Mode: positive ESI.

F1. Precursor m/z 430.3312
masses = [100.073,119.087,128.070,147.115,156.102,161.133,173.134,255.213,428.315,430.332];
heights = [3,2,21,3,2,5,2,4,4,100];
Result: Ion formula C27H44NO3+; adduct and structure open. tR 2.9 min.
Peak formulas, by exact mass: 128.070 C6H10NO2+ | 156.102 C8H14NO2+ | 430.332 C27H44NO3+ precursor

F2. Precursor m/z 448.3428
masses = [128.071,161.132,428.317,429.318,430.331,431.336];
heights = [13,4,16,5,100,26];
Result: Ion formula C27H46NO4+; adduct and structure open. Class: Steroids and steroid derivatives. tR 2.9 min.
Peak formulas, by exact mass: 128.071 C6H10NO2+ | 161.132 C12H17+ | 430.331 C27H44NO3+ (H2O lost)

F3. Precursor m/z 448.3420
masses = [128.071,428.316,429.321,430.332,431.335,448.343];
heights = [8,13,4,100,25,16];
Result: Ion formula C27H46NO4+; adduct and structure open. Class: Steroids and steroid derivatives. tR 2.8 min.
Peak formulas, by exact mass: 128.071 C6H10NO2+ | 430.332 C27H44NO3+ (H2O lost) | 448.343 C27H46NO4+ precursor

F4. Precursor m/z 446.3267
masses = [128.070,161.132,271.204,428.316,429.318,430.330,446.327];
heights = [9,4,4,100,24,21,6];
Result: Ion formula C27H44NO4+; adduct and structure open. Class: Steroids and steroid derivatives. tR 3.0 min.
Peak formulas, by exact mass: 128.070 C6H10NO2+ | 161.132 C12H17+ | 271.204 C19H27O+ (C8H17NO3 lost) | 428.316 C27H42NO3+ (H2O lost) | 446.327 C27H44NO4+ precursor

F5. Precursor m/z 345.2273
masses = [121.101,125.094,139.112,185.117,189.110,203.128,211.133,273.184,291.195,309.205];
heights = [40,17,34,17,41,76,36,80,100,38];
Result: Likely formula C18H32O6 ([M+H]+, ion C18H33O6+). tR 2.8 min.
Structure candidates for C18H32O6 [M+H]+, most likely first: delta14-9-PhytoF, CCC(O)C=CC(O)C1CC(O)C(CCCCCCCC(=O)O)O1 (13%) | FA 18:2+4O, CCC(O)C1CC(O)C(C=CC(O)CCCCCCCC(=O)O)O1 (8%) | delta10-13-PhytoF, CCC1OC(C(O)C=CC(O)CCCCCCCC(=O)O)CC1O (6%) | delta14-10-PhytoF, CCC(O)C=CC1OC(C(O)CCCCCCCC(=O)O)CC1O (4%) | something else (69%)
Peak formulas, by exact mass: 121.101 C9H13+ | 139.112 C9H15O+ | 185.117 C10H17O3+ (C8H16O3 lost) | 203.128 C10H19O4+ (C8H14O2 lost) | 211.133 C12H19O3+ (C6H14O3 lost) | 273.184 C18H25O2+ (H8O4 lost) | 291.195 C18H27O3+ (3 H2O lost) | 309.205 C18H29O4+ (2 H2O lost)

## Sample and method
Sample origin: Homo sapiens
Mass spectrometer: maXis
Method: maXis QTOF LC-MS
Study: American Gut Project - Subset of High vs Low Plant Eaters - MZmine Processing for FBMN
